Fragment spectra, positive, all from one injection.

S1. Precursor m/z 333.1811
120.082 3
124.074 3
125.084 3
134.095 2 <C9H12N+>
158.115 6
162.089 2
199.086 2 <C12H11N2O+>
200.093 3
211.087 4
213.101 5 <C13H13N2O+>
215.156 2
217.135 3
226.113 2
227.114 4
228.127 3
229.138 2
240.125 3
241.135 2
242.139 2 <C12H20NO4+ (C6H5N lost)>
243.149 12 <C15H19N2O+ (C3H6O3 lost)>
245.128 22 <C14H17N2O2+ (C4H8O2 lost)>
246.134 4
257.164 42 <C16H21N2O+ (C2H4O3 lost)>
258.171 6
260.150 9
261.163 3
301.155 25 <C17H21N2O3+ (CH4O lost)>
302.161 15 <C17H22N2O3+•>
303.139 2
303.169 4 <C17H23N2O3+ (CH2O lost)>
315.137 5
315.167 4
318.164 3
324.140 16
327.144 3
333.179 100 <C18H25N2O4+ precursor>
Annotation: C18H25N2O4+; most likely C18H24N2O4 as [M+H]+. No structure assigned. Elutes at 236 s.

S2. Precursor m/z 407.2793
133.101 4
145.101 6 <C11H13+>
147.115 6
157.101 3
185.131 4 <C14H17+>
197.131 6 <C15H17+>
199.149 5 <C15H19+>
211.148 4
213.164 6 <C16H21+>
227.143 4
243.138 18
271.169 5
307.240 15 <C23H31+>
308.249 4
325.250 7
335.236 18 <C24H31O+ (H8O4 lost)>
353.246 100 <C24H33O2+ (3 H2O lost)>
354.249 25
355.253 5
371.258 87 <C24H35O3+ (2 H2O lost)>
372.262 18
387.253 7
389.267 40 <C24H37O4+ (H2O lost)>
390.273 10
405.261 4
407.278 7 <C24H39O5+ precursor>
Annotation: The ion is C24H39O5+. Elutes at 248 s.

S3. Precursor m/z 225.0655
179.060 52 <C12H7N2+ (CH2O2 lost)>
180.064 6
207.055 100 <C13H7N2O+ (H2O lost)>
208.058 12
225.066 98 <C13H9N2O2+ precursor>
Annotation: [M+H]+ of C13H8N2O2: phenazine-1-carboxylic acid, O=C(O)c1cccc2nc3ccccc3nc12. Elutes at 248 s.
Chance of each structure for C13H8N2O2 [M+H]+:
phenazine-1-carboxylic acid, O=C(O)c1cccc2nc3ccccc3nc12, p=0.95
not listed, p=0.05

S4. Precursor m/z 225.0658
179.060 45 <C12H7N2+ (CH2O2 lost)>
180.063 7
207.055 100 <C13H7N2O+ (H2O lost)>
208.058 14
225.066 98 <C13H9N2O2+ precursor>
Annotation: [M+H]+ of C13H8N2O2: phenazine-1-carboxylic acid, O=C(O)c1cccc2nc3ccccc3nc12. Likely class: Diazanaphthalenes. Elutes at 249 s.
Chance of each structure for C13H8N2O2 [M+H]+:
phenazine-1-carboxylic acid, O=C(O)c1cccc2nc3ccccc3nc12, p=0.95
not listed, p=0.05

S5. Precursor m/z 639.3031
89.057 7
124.075 12 <C7H10NO+>
133.086 6
164.068 10
166.086 8 <C9H12NO2+>
180.100 20
192.104 6
206.082 9
208.095 8
255.151 6
257.130 5
273.121 5
273.159 9
288.143 5
301.155 81
302.153 9
303.130 6
303.168 9
305.120 6
308.110 9
328.141 9
329.152 8
333.149 5
355.160 6
393.166 6
398.209 16
413.168 8
429.165 30
430.168 12
431.185 17
498.225 6 <C24H29FN7O4+>
516.236 13
621.291 8 <C31H38FN8O5+ (H2O lost)>
622.294 6
637.290 11
639.300 100 <C31H40FN8O6+ precursor>
Annotation: C31H40FN8O6+ fits the precursor and fragments; [M+H]+ of C31H39FN8O6. Structure not assigned. Elutes at 251 s.

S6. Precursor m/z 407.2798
119.085 5 <C9H11+>
131.084 7
133.102 4 <C10H13+>
143.085 5 <C11H11+>
145.101 15 <C11H13+>
147.116 9 <C11H15+>
157.102 6
159.116 7 <C12H15+>
161.133 4 <C12H17+>
171.116 4 <C13H15+>
173.131 3
183.117 5 <C14H15+>
185.132 8 <C14H17+>
187.148 5 <C14H19+>
197.132 12 <C15H17+>
198.138 4
199.149 11 <C15H19+>
201.164 3 <C15H21+>
213.162 11 <C16H21+>
225.166 4
243.139 11
245.153 17 <C16H21O2+>
246.157 4
307.242 19 <C23H31+>
308.246 4
325.253 39 <C23H33O+ (CH6O4 lost)>
326.256 7
335.239 13
336.238 3
353.246 66 <C24H33O2+ (3 H2O lost)>
354.250 16
371.259 48 <C24H35O3+ (2 H2O lost)>
372.259 11
389.268 100 <C24H37O4+ (H2O lost)>
390.272 20
407.278 27 <C24H39O5+ precursor>
Annotation: [M+H]+ of C24H38O5. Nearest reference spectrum 3-alpha-7-beta-12-keto, CC(CCC(=O)O)C1CCC2C3C(O)CC4CC(O)CCC4(C)C3CC(=O)C12C; the fit is partial, so an isomer is as likely. Elutes at 257 s.

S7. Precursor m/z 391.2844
81.069 3
131.085 4
133.100 4 <C10H13+>
135.117 6 <C10H15+>
145.099 5
147.117 5 <C11H15+>
159.116 7 <C12H15+>
161.132 6 <C12H17+>
171.116 3
193.126 4
199.147 5 <C15H19+>
213.162 4
245.154 5
309.259 6
327.270 4
337.254 16
338.255 3
353.245 4
355.263 100 <C24H35O2+ (2 H2O lost)>
356.266 25
357.268 3
371.259 9
372.262 3
373.274 49 <C24H37O3+ (H2O lost)>
374.275 9
391.286 13 <C24H39O4+ precursor>
Annotation: The ion is C24H39O4+. Elutes at 259 s.

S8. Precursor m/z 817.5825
135.115 3
147.118 4
159.118 5
161.132 5 <C12H17+>
199.149 5
213.165 3
227.179 3
245.155 3
247.168 5 <C16H23O2+>
273.190 4
309.257 4
313.218 3
337.252 9 <C24H33O+>
338.257 4
353.246 5 <C24H33O2+>
355.263 100 <C24H35O2+>
356.268 25
357.267 4
371.253 9
373.275 86 <C24H37O3+>
374.277 24
375.277 5
389.269 12 <C24H37O4+>
391.284 33 <C24H39O4+>
392.286 8
405.273 4
407.279 17 <C24H39O5+>
408.282 6
799.589 3
815.587 4
817.585 27 <C48H81O10+ precursor>
Annotation: The ion is C48H81O10+. Elutes at 259 s.

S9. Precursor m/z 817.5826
135.118 6
147.119 6
159.113 4
161.132 8 <C12H17+>
173.135 4
174.138 4
177.128 4
193.121 7 <C12H17O2+>
199.152 4
201.165 5
213.160 5
227.148 4
227.173 6
245.149 6
255.209 4
335.249 4
337.253 12 <C24H33O+>
353.248 5 <C24H33O2+>
355.262 100 <C24H35O2+>
356.267 32
357.270 9
371.192 3
371.254 7
373.273 88 <C24H37O3+>
374.279 31
375.272 5 <C20H39O6+>
387.255 4
389.266 6 <C24H37O4+>
390.277 4
391.284 27 <C24H39O4+>
392.281 10
407.279 5 <C24H39O5+>
799.560 4
814.365 5
814.477 5
817.574 23 <C48H81O10+ precursor>
Annotation: The ion is C48H81O10+. Elutes at 260 s.
Chance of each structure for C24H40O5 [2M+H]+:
cholic acid, CC(CCC(=O)O)C1CCC2C3C(O)CC4CC(O)CCC4(C)C3CC(O)C12C, p=0.30
not listed, p=0.70

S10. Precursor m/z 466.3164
76.040 10
87.049 6
109.103 6
123.076 6
135.117 7
145.100 10
147.120 9
158.084 13
173.131 10
187.146 7
189.126 6 <C13H17O+>
199.146 21
200.155 6
209.130 16
211.148 15 <C16H19+>
213.163 11 <C16H21+>
225.166 8
227.143 40 <C16H19O+>
228.184 6
239.177 8
288.144 7
293.226 8
295.205 9
319.241 34 <C24H31+>
320.243 6
337.252 57 <C24H33O+>
338.250 11
412.283 100 <C26H38NO3+ (3 H2O lost)>
413.288 40
414.271 8
429.295 11
430.294 62 <C26H40NO4+ (2 H2O lost)>
431.296 14
448.302 30
449.297 8
464.215 6
Annotation: [M+H]+ of C26H43NO6. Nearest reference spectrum glycocholic acid, CC(CCC(=O)NCC(=O)O)C1CCC2C3C(O)CC4CC(O)CCC4(C)C3CC(O)C12C; the fit is partial, so an isomer is as likely. Elutes at 265 s.

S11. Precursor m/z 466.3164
131.085 3
133.101 3
145.101 4
158.081 5 <C7H12NO3+ from *C(C)CCC(=O)NCC(=O)O>
169.099 4
171.116 4 <C13H15+>
199.148 5 <C15H19+>
209.132 8 <C16H17+>
213.162 5 <C16H21+>
225.164 5 <C17H21+>
227.145 5
319.242 7 <C24H31+>
320.246 3
337.252 22 <C24H33O+>
338.257 6
343.163 4
412.284 100 <C26H38NO3+ (3 H2O lost)>
413.291 37 <C26H39NO3+•>
414.289 5
430.294 66 <C26H40NO4+ (2 H2O lost)>
431.297 24
432.301 3
448.306 19 <C26H42NO5+ (H2O lost)>
449.301 3
466.315 10 <C26H44NO6+ precursor>
Annotation: C26H43NO6, seen as [M+H]+. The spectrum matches glycocholic acid, CC(CCC(=O)NCC(=O)O)C1CCC2C3C(O)CC4CC(O)CCC4(C)C3CC(O)C12C (MSI level 2). Elutes at 265 s.

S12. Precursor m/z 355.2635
81.069 3 <C6H9+>
91.054 3 <C7H7+>
101.059 5 <C5H9O2+>
105.070 5 <C8H9+>
107.085 4 <C8H11+>
119.085 7 <C9H11+>
121.101 13 <C9H13+>
129.069 5 <C10H9+>
131.084 4
133.104 7
135.117 8 <C10H15+>
143.086 4 <C11H11+>
145.102 9 <C11H13+>
147.118 4
149.131 4
157.100 5 <C12H13+>
159.115 12
161.133 5 <C12H17+>
185.130 6
189.127 3 <C13H17O+>
195.137 3 <C12H19O2+>
199.150 6
201.166 7
207.139 7
211.148 7 <C16H19+>
213.164 7 <C16H21+>
215.177 3
221.153 6 <C14H21O2+>
225.165 4
229.159 4 <C16H21O+>
235.171 6
247.170 11 <C16H23O2+>
261.185 7 <C17H25O2+ (C7H10 lost)>
275.200 4 <C18H27O2+ (C6H8 lost)>
337.252 6 <C24H33O+ (H2O lost)>
355.263 100 <C24H35O2+ precursor>
Annotation: The ion is C24H35O2+. Possibly formed in the source. Elutes at 268 s.

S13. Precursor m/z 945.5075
175.150 3
221.151 4
247.169 3
339.267 9 <C24H35O+>
357.278 100 <C24H37O2+>
358.284 21
375.288 13 <C24H39O3+>
376.293 7
473.251 4
750.570 4
847.547 4
848.541 3
865.550 5 <C48H81O11S+ (SO3 lost)>
Annotation: The ion is C48H81O14S2+. Elutes at 273 s.
Chance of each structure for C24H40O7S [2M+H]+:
Ursodeoxycholic acid 3-sulfate, CC(CCC(=O)O)C1CCC2C3C(O)CC4CC(OS(=O)(=O)O)CCC4(C)C3CCC12C, p=0.13
CC(CCC(=O)O)C1CCC2C3CCC4CC(OS(=O)(=O)O)CCC4(C)C3CC(O)C12C, p=0.12
deoxycholic acid 12-sulfate, CC(CCC(=O)O)C1CCC2C3CCC4CC(O)CCC4(C)C3CC(OS(=O)(=O)O)C12C, p=0.06
Chenodeoxycholic acid sulfate, CC(CCC(=O)O)C1CCC2C3C(OS(=O)(=O)O)CC4CC(O)CCC4(C)C3CCC12C, p=0.04
not listed, p=0.65

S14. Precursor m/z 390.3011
95.083 6
119.087 6
121.101 14 <C9H13+>
135.117 11 <C10H15+>
145.101 6 <C11H13+>
147.115 14
149.131 7 <C11H17+>
151.113 7
161.133 16
163.110 6
169.100 6 <C13H13+>
175.151 9
189.157 4
199.150 5
211.150 7
213.162 6
215.179 8 <C16H23+>
227.179 7 <C17H23+>
229.158 5 <C16H21O+>
237.157 6
241.156 6
285.177 4
309.257 21 <C23H33+ (CH7NO3 lost)>
311.266 6
327.268 40 <C23H35O+ (CH5NO2 lost)>
328.167 4
328.274 9
337.251 15 <C24H33O+ (2 H2O + NH3 lost)>
353.248 13
355.264 49 <C24H35O2+ (H2O + NH3 lost)>
356.267 9
357.275 23
371.254 9
373.274 30 <C24H37O3+ (NH3 lost)>
374.278 15
390.298 100 <C24H40NO3+ precursor>
Annotation: The ion is C24H40NO3+. Elutes at 273 s.

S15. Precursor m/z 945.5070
181.124 3
195.139 4
215.178 5
261.187 4
339.269 8 <C24H35O+>
357.279 100 <C24H37O2+>
358.281 22
359.282 4
375.290 15 <C24H39O3+>
473.257 3
749.571 3
767.589 4
847.537 6 <C48H79O10S+ (H2O4S lost)>
865.549 4
Annotation: The ion is C48H81O14S2+. Elutes at 273 s.
Chance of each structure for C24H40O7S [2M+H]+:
Ursodeoxycholic acid 3-sulfate, CC(CCC(=O)O)C1CCC2C3C(O)CC4CC(OS(=O)(=O)O)CCC4(C)C3CCC12C, p=0.13
CC(CCC(=O)O)C1CCC2C3CCC4CC(OS(=O)(=O)O)CCC4(C)C3CC(O)C12C, p=0.12
deoxycholic acid 12-sulfate, CC(CCC(=O)O)C1CCC2C3CCC4CC(O)CCC4(C)C3CC(OS(=O)(=O)O)C12C, p=0.06
Chenodeoxycholic acid sulfate, CC(CCC(=O)O)C1CCC2C3C(OS(=O)(=O)O)CC4CC(O)CCC4(C)C3CCC12C, p=0.04
not listed, p=0.65

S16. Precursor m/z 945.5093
89.058 4
133.086 6
189.165 3
195.139 4
203.182 3
215.180 4
221.151 5
263.190 3
309.125 5
321.257 6 <C24H33+>
339.267 13 <C24H35O+>
357.278 100 <C24H37O2+>
358.283 30
375.289 18 <C24H39O3+>
376.292 4
397.266 7
462.254 3
749.590 3
767.575 4
768.590 3
847.540 4
848.527 4
865.556 4
866.563 4
Annotation: The ion is C48H81O14S2+. Elutes at 275 s.
Chance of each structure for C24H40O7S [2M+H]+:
Ursodeoxycholic acid 3-sulfate, CC(CCC(=O)O)C1CCC2C3C(O)CC4CC(OS(=O)(=O)O)CCC4(C)C3CCC12C, p=0.13
CC(CCC(=O)O)C1CCC2C3CCC4CC(OS(=O)(=O)O)CCC4(C)C3CC(O)C12C, p=0.12
deoxycholic acid 12-sulfate, CC(CCC(=O)O)C1CCC2C3CCC4CC(O)CCC4(C)C3CC(OS(=O)(=O)O)C12C, p=0.06
Chenodeoxycholic acid sulfate, CC(CCC(=O)O)C1CCC2C3C(OS(=O)(=O)O)CC4CC(O)CCC4(C)C3CCC12C, p=0.04
not listed, p=0.65

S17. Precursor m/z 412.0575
165.037 1
166.041 1
186.040 1
218.083 1
222.071 1
247.066 1
249.081 1 <C16H10FN2+>
262.073 1
263.083 1 <C13H12FN2O3+>
267.073 3
268.078 1
286.071 1
287.078 2 <C16H10F3N2+>
293.070 1
311.063 3
312.071 5
313.078 4
314.081 1
315.075 1 <C17H10F3N2O+ (H3NO3S lost)>
329.079 1
330.062 1
331.069 3 <C17H10F3N2O2+ (H3NO2S lost)>
332.075 2 <C17H11F3N2O2+•>
333.084 7 <C17H12F3N2O2+ (HNO2S lost)>
334.089 1
392.052 14 <C17H12F2N3O4S+ (HF lost)>
393.055 2
394.049 1
412.057 100 <C17H13F3N3O4S+ precursor>
Annotation: The ion is C17H13F3N3O4S+. Likely class: Azoles. Elutes at 283 s.

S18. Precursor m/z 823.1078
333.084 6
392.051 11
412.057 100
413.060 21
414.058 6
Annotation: The ion is C34H25F6N6O8S2+. Elutes at 283 s.

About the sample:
Source: Homo sapiens
MS platform: maXis impact HD
Study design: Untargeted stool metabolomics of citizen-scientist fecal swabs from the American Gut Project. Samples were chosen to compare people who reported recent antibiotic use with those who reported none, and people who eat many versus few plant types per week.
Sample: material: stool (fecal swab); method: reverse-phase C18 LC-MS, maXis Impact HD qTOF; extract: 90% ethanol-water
Dataset: American Gut Phase 1 - Metabolomics
Keywords: human, stool, fecal, metabolome
